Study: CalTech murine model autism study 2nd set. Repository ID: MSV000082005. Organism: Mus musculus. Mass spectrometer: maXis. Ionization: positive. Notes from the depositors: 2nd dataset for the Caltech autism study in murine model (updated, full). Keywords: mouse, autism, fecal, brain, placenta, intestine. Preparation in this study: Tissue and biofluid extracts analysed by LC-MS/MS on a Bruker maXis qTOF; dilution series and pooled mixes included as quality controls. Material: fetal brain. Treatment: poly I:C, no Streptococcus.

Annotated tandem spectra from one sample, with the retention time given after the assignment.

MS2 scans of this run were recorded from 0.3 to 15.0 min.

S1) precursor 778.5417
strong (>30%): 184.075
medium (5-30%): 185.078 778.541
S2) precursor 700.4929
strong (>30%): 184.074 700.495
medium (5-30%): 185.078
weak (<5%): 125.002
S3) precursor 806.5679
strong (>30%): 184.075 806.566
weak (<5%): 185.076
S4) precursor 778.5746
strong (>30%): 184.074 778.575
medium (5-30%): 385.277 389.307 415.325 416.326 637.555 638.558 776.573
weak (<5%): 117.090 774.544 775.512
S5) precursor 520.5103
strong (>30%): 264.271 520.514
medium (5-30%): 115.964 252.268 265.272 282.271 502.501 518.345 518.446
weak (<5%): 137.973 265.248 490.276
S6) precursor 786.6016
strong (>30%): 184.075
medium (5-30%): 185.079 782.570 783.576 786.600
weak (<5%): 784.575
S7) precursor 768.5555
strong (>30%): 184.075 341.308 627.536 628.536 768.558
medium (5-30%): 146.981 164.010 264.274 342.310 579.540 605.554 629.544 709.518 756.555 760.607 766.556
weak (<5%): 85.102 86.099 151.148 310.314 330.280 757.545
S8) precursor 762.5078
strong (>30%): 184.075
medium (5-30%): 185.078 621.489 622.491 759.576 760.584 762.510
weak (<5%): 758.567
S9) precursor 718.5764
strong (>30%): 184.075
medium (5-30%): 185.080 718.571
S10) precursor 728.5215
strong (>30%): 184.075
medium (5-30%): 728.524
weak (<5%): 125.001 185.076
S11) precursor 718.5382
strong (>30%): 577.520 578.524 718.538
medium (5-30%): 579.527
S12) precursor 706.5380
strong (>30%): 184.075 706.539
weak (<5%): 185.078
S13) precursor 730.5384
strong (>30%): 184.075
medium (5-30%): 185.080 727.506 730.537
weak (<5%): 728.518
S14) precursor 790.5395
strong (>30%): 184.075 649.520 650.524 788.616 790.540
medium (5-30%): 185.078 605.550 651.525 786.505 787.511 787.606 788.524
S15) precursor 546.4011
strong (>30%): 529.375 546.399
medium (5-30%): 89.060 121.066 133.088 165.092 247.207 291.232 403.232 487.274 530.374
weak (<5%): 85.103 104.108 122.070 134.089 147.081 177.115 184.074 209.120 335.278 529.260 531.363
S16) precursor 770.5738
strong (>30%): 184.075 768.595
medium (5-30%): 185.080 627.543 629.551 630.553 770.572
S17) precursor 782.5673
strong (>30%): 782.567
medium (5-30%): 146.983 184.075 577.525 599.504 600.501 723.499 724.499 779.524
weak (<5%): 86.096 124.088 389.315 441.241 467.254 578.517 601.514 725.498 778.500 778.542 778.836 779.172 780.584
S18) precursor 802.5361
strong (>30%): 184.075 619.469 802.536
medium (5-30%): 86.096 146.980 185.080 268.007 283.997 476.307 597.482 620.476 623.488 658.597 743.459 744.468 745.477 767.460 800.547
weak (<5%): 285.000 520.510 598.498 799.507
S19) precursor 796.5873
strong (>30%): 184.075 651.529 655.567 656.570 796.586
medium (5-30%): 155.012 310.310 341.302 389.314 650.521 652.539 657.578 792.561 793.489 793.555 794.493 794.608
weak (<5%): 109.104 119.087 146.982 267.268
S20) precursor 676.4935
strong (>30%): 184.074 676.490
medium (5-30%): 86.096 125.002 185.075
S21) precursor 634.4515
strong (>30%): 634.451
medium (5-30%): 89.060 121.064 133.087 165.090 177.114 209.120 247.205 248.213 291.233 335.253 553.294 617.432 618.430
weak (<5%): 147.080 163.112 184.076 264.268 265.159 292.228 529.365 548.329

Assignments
S1 (778.5417): Lipid: PC 36:6 (C44H76NO8P, [M+H]+). tR 9.9 min.
Peaks: m/z 184.075 C5H15NO4P+; m/z 778.541 C44H77NO8P+ precursor
S2 (700.4929): phosphatidylcholine; PC 30:3; C38H70NO8P; [M+H]+. Only the total of carbons and double bonds is known. tR 8.8 min.
Peaks: m/z 184.074 C5H15NO4P+; m/z 700.495 C38H71NO8P+ precursor
S3 (806.5679): Likely formula C46H80NO8P ([M+H]+, ion C46H81NO8P+). tR 12.8 min.
Peaks: m/z 184.075 C5H15NO4P+; m/z 806.566 C46H81NO8P+ precursor
S4 (778.5746): Ion formula C45H81NO7P+; adduct and structure open. Class: Glycerophospholipids. tR 9.5 min.
Peaks: m/z 184.074 C5H15NO4P+; m/z 389.307 C25H41O3+; m/z 415.325 C27H43O3+; m/z 778.575 C45H81NO7P+ precursor
S5 (520.5103): Ion formula C34H66NO2+; adduct and structure open. Class: Sphingolipids. tR 12.1 min.
Peaks: m/z 252.268 C17H34N+; m/z 264.271 C18H34N+; m/z 502.501 C34H64NO+; m/z 520.514 C34H66NO2+ precursor
S6 (786.6016): Ion formula C44H85NO8P+; adduct and structure open. Class: Glycerophospholipids. tR 8.2 min.
Peaks: m/z 184.075 C5H15NO4P+; m/z 786.600 C44H85NO8P+ precursor
S7 (768.5555): Ion formula C43H79NO8P+; adduct and structure open. Class: Glycerophospholipids. tR 14.7 min.
Peaks: m/z 85.102 C6H13+; m/z 151.148 C11H19+; m/z 184.075 C5H15NO4P+; m/z 310.314 C20H40NO+; m/z 330.280 C22H36NO+; m/z 341.308 C21H41O3+; m/z 579.540 C37H71O4+; m/z 605.554 C39H73O4+; m/z 627.536 C41H71O4+; m/z 628.536 C40H70NO4+; m/z 709.518 C41H74O7P+
S8 (762.5078): Ion formula C43H73NO8P+; adduct and structure open. Class: Glycerophospholipids. tR 9.8 min.
Peaks: m/z 184.075 C5H15NO4P+; m/z 762.510 C43H73NO8P+ precursor
S9 (718.5764): Likely formula C40H80NO7P ([M+H]+, ion C40H81NO7P+). Class: Glycerophospholipids. tR 10.9 min.
Peaks: m/z 184.075 C5H15NO4P+; m/z 718.571 C40H81NO7P+ precursor
S10 (728.5215): phosphatidylcholine; PC 32:3; C40H74NO8P; [M+H]+. tR 9.9 min.
Peaks: m/z 125.001 C2H6O4P+; m/z 184.075 C5H15NO4P+; m/z 728.524 C40H75NO8P+ precursor
S11 (718.5382): Fragments are those of a phosphatidylethanolamine. Mass fits PE 34:1, C39H76NO8P, as [M+H]+. Sum composition; the individual chains are not resolved. tR 7.8 min.
Peaks: m/z 577.520 C37H69O4+; m/z 718.538 C39H77NO8P+ precursor
S12 (706.5380): Likely formula C38H76NO8P ([M+H]+, ion C38H77NO8P+). Class: Glycerophospholipids. tR 7.7 min.
Peaks: m/z 184.075 C5H15NO4P+; m/z 706.539 C38H77NO8P+ precursor
S13 (730.5384): Likely formula C40H76NO8P ([M+H]+, ion C40H77NO8P+). Class: Glycerophospholipids. tR 10.5 min.
Peaks: m/z 184.075 C5H15NO4P+; m/z 730.537 C40H77NO8P+ precursor
S14 (790.5395): Ion formula C45H77NO8P+; adduct and structure open. Class: Glycerophospholipids. tR 10.8 min.
Peaks: m/z 184.075 C5H15NO4P+; m/z 790.540 C45H77NO8P+ precursor
S15 (546.4011): Ion formula C29H56NO8+; adduct and structure open. tR 5.0 min.
Peaks: m/z 85.103 C6H13+; m/z 121.066 C8H9O+; m/z 147.081 C10H11O+; m/z 165.092 C10H13O2+; m/z 209.120 C12H17O3+; m/z 247.207 C17H27O+; m/z 291.232 C19H31O2+; m/z 403.232 C20H35O8+; m/z 529.375 C29H53O8+; m/z 530.374 C28H52NO8+; m/z 546.399 C29H56NO8+ precursor
S16 (770.5738): Ion formula C43H81NO8P+; adduct and structure open. Class: Glycerophospholipids. tR 10.2 min.
Peaks: m/z 627.543 C41H71O4+; m/z 629.551 C41H73O4+; m/z 770.572 C43H81NO8P+ precursor
S17 (782.5673): Likely formula C42H82NO8P ([M+Na]+, ion C42H82NNaO8P+). Class: Glycerophospholipids. tR 13.2 min.
Peaks: m/z 86.096 C5H12N+; m/z 146.983 C2H5NaO4P+; m/z 441.241 C21H39NaO6P+; m/z 467.254 C23H41NaO6P+; m/z 600.501 C36H67NNaO4+; m/z 723.499 C39H73NaO8P+; m/z 724.499 C38H72NNaO8P+; m/z 782.567 C42H82NNaO8P+ precursor
S18 (802.5361): Ion formula C44H78NNaO8P+; adduct and structure open. Class: Glycerophospholipids. tR 10.6 min.
Peaks: m/z 86.096 C5H12N+; m/z 744.468 C40H68NNaO8P+; m/z 745.477 C41H71NaO8P+; m/z 802.536 C44H78NNaO8P+ precursor
S19 (796.5873): Ion formula C45H83NO8P+; adduct and structure open. tR 10.9 min.
Peaks: m/z 119.087 C9H11+; m/z 155.012 C3H8O5P+; m/z 184.075 C5H15NO4P+; m/z 267.268 C18H35O+; m/z 310.310 C20H40NO+; m/z 655.567 C43H75O4+; m/z 796.586 C45H83NO8P+ precursor
S20 (676.4935): PC 28:1, C36H70NO8P, [M+H]+; phosphatidylcholine by its class-specific fragments. tR 9.1 min.
Peaks: m/z 86.096 C5H12N+; m/z 184.074 C5H15NO4P+; m/z 676.490 C36H71NO8P+ precursor
S21 (634.4515): Ion formula C33H64NO10+; adduct and structure open. tR 5.0 min.
Peaks: m/z 89.060 C4H9O2+; m/z 133.087 C6H13O3+; m/z 163.112 C11H15O+; m/z 177.114 C8H17O4+; m/z 184.076 C12H10NO+; m/z 247.205 C17H27O+; m/z 264.268 C18H34N+; m/z 265.159 C19H21O+; m/z 291.233 C19H31O2+; m/z 292.228 C18H30NO2+; m/z 617.432 C33H61O10+; m/z 618.430 C32H60NO10+; m/z 634.451 C33H64NO10+ precursor
